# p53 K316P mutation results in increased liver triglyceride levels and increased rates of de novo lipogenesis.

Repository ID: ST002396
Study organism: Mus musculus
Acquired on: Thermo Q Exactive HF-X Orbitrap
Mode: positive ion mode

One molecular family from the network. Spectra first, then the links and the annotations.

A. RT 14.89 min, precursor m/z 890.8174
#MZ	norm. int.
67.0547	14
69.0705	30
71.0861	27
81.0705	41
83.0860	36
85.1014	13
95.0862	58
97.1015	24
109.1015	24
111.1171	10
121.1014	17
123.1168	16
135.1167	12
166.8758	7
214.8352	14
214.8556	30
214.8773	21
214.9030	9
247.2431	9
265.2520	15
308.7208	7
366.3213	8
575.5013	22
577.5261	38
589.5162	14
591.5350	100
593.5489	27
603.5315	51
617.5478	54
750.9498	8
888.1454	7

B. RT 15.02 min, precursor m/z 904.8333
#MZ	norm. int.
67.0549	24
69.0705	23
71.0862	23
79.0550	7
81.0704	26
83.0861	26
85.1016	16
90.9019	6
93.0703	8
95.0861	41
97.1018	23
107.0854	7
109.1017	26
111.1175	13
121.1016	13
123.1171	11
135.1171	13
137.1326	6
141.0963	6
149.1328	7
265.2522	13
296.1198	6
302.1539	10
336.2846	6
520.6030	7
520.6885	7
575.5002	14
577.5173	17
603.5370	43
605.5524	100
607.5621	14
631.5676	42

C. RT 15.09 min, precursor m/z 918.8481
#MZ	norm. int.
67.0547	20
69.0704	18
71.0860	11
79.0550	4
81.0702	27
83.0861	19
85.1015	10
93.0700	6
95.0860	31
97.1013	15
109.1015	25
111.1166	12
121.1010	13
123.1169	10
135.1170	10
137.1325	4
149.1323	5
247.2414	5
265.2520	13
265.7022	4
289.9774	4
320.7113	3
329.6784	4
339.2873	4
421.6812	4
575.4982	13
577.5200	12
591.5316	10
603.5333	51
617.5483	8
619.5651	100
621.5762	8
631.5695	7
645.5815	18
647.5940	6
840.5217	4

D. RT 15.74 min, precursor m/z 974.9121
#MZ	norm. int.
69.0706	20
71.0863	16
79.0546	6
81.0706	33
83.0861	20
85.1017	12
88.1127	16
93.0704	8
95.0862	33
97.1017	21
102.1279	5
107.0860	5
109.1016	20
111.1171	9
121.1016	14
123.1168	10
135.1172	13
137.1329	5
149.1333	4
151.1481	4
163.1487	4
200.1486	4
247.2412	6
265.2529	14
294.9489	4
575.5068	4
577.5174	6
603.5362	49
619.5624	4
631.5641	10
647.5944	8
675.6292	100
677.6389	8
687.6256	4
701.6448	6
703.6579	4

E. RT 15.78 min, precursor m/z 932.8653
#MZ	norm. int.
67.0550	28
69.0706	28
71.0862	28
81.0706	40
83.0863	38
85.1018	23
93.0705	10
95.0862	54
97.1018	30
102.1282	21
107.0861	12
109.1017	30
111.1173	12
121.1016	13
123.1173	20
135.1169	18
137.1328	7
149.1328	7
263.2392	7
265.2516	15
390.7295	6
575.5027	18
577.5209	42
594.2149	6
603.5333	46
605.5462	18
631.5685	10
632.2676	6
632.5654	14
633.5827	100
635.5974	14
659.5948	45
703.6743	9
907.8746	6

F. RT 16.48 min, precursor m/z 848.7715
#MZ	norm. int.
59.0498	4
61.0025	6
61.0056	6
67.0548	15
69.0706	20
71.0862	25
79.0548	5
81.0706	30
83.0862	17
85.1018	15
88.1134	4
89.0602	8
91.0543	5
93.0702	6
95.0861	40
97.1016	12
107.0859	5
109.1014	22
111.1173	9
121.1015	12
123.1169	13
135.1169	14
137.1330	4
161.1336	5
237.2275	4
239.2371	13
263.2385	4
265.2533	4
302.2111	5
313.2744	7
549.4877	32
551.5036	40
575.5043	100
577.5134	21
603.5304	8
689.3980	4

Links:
B to E: +28.0320, +C2H4
B to C: +14.0148, +CH2
B to D: +70.0789, +C5H10
A to B: +14.0159, +CH2
F to B: +56.0618, +C4H8

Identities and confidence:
B: [M+NH4]+ of TG 54:2, C57H106O6 (rule-based lipid annotation).
E: The ion is C59H114NO6+. Class: Glycerolipids.
C: Fragments: 109.1015 C8H13+, 95.0860 C7H11+, 81.0702 C6H9+, 67.0547 C5H7+. Lipid: TG 55:2 (C58H108O6, [M+NH4]+). Only the total of carbons and double bonds is known.
D: The ion is C62H120NO6+. Class: Glycerolipids.
A: Ion formula probably C56H108NO6+.
F: Main product ions: 575.5043 C37H67O4+, 551.5036 C35H67O4+, 549.4877 C35H65O4+, 95.0861 C7H11+, 81.0706 C6H9+, 71.0862 C5H11+. Lipid: TG 50:2 (C53H98O6, [M+NH4]+).
